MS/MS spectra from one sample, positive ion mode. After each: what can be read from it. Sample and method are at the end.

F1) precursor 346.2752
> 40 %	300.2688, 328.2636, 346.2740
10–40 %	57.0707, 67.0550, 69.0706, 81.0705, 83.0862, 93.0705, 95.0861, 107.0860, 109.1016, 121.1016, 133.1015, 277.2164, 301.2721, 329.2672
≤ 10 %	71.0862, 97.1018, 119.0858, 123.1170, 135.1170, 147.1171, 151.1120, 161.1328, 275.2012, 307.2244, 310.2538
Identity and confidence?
Fragments: 328.2636 C22H34NO+, 300.2688 C21H34N+, 277.2164 C18H29O2+. Ion formula C22H36NO2+; adduct and structure open. It comes off at 683 s.

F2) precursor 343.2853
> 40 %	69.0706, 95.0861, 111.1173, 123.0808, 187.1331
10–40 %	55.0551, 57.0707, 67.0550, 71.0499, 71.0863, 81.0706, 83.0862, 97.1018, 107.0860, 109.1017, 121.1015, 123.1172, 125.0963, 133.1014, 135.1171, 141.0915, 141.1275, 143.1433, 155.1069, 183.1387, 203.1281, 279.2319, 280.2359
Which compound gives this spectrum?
Assigned ions: 123.0808 C8H11O+, 95.0861 C7H11+, 69.0706 C5H9+. Ion C20H39O4+, likely [M+H]+ of C20H38O4; structure open. It comes off at 682 s.

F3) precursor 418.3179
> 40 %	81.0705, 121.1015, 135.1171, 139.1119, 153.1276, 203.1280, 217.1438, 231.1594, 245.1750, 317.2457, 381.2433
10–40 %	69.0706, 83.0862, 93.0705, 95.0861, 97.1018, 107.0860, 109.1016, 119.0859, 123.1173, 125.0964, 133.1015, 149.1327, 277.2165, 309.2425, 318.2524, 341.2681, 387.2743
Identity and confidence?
Ion C22H44NO6+, likely [M+NH4]+ of C22H40O6; structure open. It comes off at 677 s.

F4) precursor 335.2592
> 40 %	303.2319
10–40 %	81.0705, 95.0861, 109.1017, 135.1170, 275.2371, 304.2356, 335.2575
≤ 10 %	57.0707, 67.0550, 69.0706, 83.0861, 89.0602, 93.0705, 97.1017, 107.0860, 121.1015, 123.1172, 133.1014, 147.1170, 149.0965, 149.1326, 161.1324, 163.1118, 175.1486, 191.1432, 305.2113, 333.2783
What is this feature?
Fragments: 303.2319 C20H31O2+, 275.2371 C19H31O+, 95.0861 C7H11+. Ion C21H35O3+, likely [M+H]+ of C21H34O3; structure open. It comes off at 678 s.

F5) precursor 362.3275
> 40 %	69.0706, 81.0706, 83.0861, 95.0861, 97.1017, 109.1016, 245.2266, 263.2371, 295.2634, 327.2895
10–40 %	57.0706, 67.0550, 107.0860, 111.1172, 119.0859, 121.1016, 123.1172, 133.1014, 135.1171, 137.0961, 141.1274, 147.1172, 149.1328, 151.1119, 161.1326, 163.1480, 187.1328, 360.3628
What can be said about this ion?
Ion C20H44NO4+, likely [M+NH4]+ of C20H40O4; structure open. Class: Fatty Acyls. It comes off at 683 s.

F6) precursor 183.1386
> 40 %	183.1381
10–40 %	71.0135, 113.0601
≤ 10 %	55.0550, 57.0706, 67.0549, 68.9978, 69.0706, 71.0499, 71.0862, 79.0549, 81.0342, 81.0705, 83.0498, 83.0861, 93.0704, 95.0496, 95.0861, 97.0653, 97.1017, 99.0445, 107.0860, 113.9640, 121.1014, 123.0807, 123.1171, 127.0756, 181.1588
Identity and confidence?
Fragments: 113.0601 C6H9O2+, 81.0705 C6H9+, 71.0135 C3H3O2+. Ion C11H19O2+, likely [M+H]+ of C11H18O2; structure open. It comes off at 686 s.
Ranked candidates for C11H18O2 [M+H]+: 2-hexyl-2,3-dihydropyran-4-one, CCCCCCC1CC(=O)C=CO1: 0.18; 4-hexyl-3-hydroxycyclopent-2-en-1-one, CCCCCCC1CC(=O)C=C1O: 0.04; 3-methyl-2-pentyl-2,3-dihydropyran-4-one, CCCCCC1OC=CC(=O)C1C: 0.04; 2-methyl-2-pentyl-3H-pyran-4-one, CCCCCC1(C)CC(=O)C=CO1: 0.04; other: 0.70

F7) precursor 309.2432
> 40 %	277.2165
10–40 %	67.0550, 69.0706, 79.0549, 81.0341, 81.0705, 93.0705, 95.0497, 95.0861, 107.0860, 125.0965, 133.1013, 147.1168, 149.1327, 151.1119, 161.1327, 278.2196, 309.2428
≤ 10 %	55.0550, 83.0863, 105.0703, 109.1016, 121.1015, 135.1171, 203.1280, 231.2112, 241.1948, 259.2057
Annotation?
Ion formula C19H33O3+; adduct and structure open. Class: Fatty Acyls. May be an in-source fragment of F3. It comes off at 676 s.

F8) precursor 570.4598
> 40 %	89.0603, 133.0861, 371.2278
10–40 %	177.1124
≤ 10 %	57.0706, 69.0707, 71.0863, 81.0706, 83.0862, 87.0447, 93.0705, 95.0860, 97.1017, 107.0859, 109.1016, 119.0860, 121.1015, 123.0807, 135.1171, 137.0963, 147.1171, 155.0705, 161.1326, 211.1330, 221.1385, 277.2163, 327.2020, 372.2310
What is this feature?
Peaks explained: 371.2278 C16H35O9+, 133.0861 C6H13O3+, 89.0603 C4H9O2+. Ion C29H64NO9+, likely [M+NH4]+ of C29H60O9; structure open. Class: Organooxygen compounds. It comes off at 685 s.
Ranked candidates for C29H60O9 [M+NH4]+: CCCCCCCCCCCC(C)OCCOCCOCCOCCOCCOCCOCCOCCO: 0.26; CCCCCCCCCCCCCOCCOCCOCCOCCOCCOCCOCCOCCO: 0.14; CCCCCCCCCCC(CC)OCCOCCOCCOCCOCCOCCOCCOCCO (in silico): 0.04; CCCCCCC(CCCCCC)OCCOCCOCCOCCOCCOCCOCCOCCO (in silico): 0.03; other: 0.53

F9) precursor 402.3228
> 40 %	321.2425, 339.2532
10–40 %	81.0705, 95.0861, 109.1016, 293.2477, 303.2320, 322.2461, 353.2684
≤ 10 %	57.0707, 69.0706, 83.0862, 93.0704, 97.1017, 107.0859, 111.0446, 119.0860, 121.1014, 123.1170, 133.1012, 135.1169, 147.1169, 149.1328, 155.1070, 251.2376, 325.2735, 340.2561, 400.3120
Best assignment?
Peaks explained: 353.2684 C21H37O4+, 339.2532 C20H35O4+, 321.2425 C20H33O3+, 95.0861 C7H11+. Ion C22H44NO5+, likely [M+NH4]+ of C22H40O5; structure open. It comes off at 685 s.

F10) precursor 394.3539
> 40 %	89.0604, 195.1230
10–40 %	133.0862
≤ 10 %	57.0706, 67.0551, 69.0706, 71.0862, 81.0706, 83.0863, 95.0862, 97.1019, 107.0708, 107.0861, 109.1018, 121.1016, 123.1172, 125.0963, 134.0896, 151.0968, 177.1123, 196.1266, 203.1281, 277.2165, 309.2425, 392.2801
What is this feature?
Fragments: 195.1230 C8H19O5+, 151.0968 C6H15O4+, 109.1018 C8H13+, 107.0708 C4H11O3+, 95.0862 C7H11+, 81.0706 C6H9+. Ion C21H48NO5+, likely [M+NH4]+ of C21H44O5; structure open. Class: Organooxygen compounds. It comes off at 683 s.
Ranked candidates for C21H44O5 [M+NH4]+: 2-[2-[2-(2-tridecoxyethoxy)ethoxy]ethoxy]ethanol, CCCCCCCCCCCCCOCCOCCOCCOCCO: 0.13; 2-[2-[2-(2-tridecan-7-yloxyethoxy)ethoxy]ethoxy]ethanol, CCCCCCC(CCCCCC)OCCOCCOCCOCCO: 0.06; CCCCCCCCCCCC(C)OCCOCCOCCOCCO (in silico): 0.04; other: 0.77

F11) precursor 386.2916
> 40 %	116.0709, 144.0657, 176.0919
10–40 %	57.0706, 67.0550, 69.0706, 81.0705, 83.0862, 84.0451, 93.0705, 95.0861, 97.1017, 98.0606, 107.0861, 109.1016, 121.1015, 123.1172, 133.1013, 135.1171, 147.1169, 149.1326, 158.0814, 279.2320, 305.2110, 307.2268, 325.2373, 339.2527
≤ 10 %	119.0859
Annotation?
Ion C21H40NO5+, likely [M+H]+ of C21H39NO5; structure open. Class: Carboxylic acids and derivatives. It comes off at 677 s.
Ranked candidates for C21H39NO5 [M+H]+: dimethyl 2-(tetradecanoylamino)pentanedioate, CCCCCCCCCCCCCC(=O)NC(CCC(=O)OC)C(=O)OC: 0.21; other: 0.79

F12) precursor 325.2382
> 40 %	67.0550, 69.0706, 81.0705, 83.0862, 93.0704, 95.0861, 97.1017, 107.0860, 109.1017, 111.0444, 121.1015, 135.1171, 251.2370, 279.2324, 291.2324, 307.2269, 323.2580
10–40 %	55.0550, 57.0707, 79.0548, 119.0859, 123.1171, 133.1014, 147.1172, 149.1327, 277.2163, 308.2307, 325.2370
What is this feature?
Assigned ions: 307.2269 C19H31O3+, 95.0861 C7H11+, 81.0705 C6H9+, 69.0706 C5H9+. Ion formula C19H33O4+; adduct and structure open. Co-elutes with F11, which gives this ion as a fragment: possibly formed in the source. It comes off at 679 s.

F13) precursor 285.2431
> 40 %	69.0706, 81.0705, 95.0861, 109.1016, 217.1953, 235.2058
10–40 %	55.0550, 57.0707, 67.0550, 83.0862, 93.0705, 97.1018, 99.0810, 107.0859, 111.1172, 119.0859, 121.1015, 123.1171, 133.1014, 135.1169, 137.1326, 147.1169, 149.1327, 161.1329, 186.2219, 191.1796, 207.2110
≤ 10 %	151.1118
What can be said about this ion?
Fragments: 217.1953 C16H25+, 109.1016 C8H13+, 95.0861 C7H11+, 81.0705 C6H9+. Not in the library, but it fragments like Methyl 12-hydroxyoctadecanoate (CCCCCCC(O)CCCCCCCCCCC(=O)OC) offset by -30.0470 = -C2H6. (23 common, 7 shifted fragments) So [M+H]+ of C17H32O3. The formula is firmer than the structure. It comes off at 679 s.

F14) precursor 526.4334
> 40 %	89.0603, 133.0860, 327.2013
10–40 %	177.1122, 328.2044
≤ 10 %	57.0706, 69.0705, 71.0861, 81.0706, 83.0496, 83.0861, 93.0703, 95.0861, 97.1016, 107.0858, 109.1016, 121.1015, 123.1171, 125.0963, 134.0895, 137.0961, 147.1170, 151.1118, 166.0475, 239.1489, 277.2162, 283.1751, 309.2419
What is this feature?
Ion C27H60NO8+, likely [M+NH4]+ of C27H56O8; structure open. Class: Organooxygen compounds. It comes off at 686 s.
Ranked candidates for C27H56O8 [M+NH4]+: CCCCCCCCCCCCCOCCOCCOCCOCCOCCOCCOCCO: 0.19; CCCCCCCCCCCC(C)OCCOCCOCCOCCOCCOCCOCCO (in silico): 0.10; other: 0.71

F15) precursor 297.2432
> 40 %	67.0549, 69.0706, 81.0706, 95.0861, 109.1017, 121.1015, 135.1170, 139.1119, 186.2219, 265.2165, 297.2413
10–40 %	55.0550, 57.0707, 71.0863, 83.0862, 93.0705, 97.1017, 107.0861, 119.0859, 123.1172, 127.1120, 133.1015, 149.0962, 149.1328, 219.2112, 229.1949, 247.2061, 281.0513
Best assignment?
Ion formula C18H33O3+; adduct and structure open. It comes off at 675 s.

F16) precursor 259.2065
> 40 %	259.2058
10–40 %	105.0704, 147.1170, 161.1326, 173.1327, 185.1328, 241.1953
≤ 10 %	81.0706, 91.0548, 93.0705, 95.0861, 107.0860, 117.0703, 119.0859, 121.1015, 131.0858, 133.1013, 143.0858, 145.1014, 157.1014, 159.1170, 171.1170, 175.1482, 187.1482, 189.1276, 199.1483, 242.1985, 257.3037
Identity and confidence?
Main product ions: 241.1953 C18H25+, 173.1327 C13H17+, 161.1326 C12H17+, 147.1170 C11H15+. Ion formula C18H27O+; adduct and structure open. Class: Fatty Acyls. It comes off at 675 s.

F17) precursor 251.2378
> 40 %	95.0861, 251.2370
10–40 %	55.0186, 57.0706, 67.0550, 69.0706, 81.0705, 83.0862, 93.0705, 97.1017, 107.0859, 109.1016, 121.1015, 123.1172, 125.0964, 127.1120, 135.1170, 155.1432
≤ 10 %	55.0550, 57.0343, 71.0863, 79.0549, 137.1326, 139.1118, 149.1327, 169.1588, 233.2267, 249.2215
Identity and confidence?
Ion formula C17H31O+; adduct and structure open. Class: Organooxygen compounds. It comes off at 685 s.

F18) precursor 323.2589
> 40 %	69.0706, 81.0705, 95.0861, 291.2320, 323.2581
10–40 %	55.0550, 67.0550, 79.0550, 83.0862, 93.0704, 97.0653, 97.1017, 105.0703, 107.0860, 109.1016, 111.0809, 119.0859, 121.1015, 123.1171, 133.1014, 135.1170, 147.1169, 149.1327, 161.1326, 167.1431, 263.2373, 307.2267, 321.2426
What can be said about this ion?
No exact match. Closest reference: FA 18:1;O methyl ester ([M+H-H2O]+ 295.2632), shifted by +27.9949 (+CO). (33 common, 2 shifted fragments) Ion formula C20H35O3+. Treat the relationship as a lead only. It comes off at 680 s.

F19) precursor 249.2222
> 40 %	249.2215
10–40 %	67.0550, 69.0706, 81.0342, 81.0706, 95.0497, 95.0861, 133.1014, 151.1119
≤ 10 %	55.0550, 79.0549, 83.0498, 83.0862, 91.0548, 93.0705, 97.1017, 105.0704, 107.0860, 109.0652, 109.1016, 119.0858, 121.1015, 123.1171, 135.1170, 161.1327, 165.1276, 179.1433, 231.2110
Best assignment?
Assigned ions: 151.1119 C10H15O+, 95.0861 C7H11+, 95.0497 C6H7O+, 81.0706 C6H9+, 81.0342 C5H5O+, 69.0706 C5H9+. Ion formula C17H29O+; adduct and structure open. It comes off at 675 s.

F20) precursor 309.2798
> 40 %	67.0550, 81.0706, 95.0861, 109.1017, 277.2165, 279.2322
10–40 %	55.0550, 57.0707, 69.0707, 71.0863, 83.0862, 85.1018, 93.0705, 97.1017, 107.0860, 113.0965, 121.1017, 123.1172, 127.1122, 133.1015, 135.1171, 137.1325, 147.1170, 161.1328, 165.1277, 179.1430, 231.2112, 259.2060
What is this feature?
Ion formula C20H37O2+; adduct and structure open. It comes off at 683 s.

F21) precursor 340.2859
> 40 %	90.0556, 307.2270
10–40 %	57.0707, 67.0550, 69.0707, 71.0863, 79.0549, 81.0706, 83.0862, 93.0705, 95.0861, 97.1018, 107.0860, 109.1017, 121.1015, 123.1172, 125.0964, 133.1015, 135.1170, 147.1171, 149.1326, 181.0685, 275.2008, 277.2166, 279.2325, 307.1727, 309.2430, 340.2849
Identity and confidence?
Ion C20H38NO3+, likely [M+H]+ of C20H37NO3; structure open. It comes off at 677 s.

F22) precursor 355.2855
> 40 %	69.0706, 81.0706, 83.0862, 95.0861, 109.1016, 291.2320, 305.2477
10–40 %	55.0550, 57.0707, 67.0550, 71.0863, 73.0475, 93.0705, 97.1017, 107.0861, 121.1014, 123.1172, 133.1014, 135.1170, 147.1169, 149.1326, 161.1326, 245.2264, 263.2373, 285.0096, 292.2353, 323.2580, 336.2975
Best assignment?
Fragment formulas: 291.2320 C19H31O2+, 109.1016 C8H13+, 95.0861 C7H11+, 81.0706 C6H9+. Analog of Nephromopsic acid (CCCCCCCCCCCCCC1OC(=O)C(C)C1C(=O)O); mass difference +28.0313, +C2H4. (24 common, 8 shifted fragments) Formula C21H38O4, [M+H]+. The formula is firmer than the structure. It comes off at 680 s.

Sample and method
Listed for the study as a whole: Synechococcus, environmental samples
MS platform: Q Exactive HF-X
Preparation in this study: Solid-phase extracted (PPL) marine DOM samples; LC-MS/MS on Q Exactive HF-X, positive ionisation, MS2 acquisition.
This injection: method: positive mode, MS2, Q Exactive HF-X
Data set: DOM Interlab-LCMS 2021 - lab 18
Keywords: DOM, Interlab LCMS
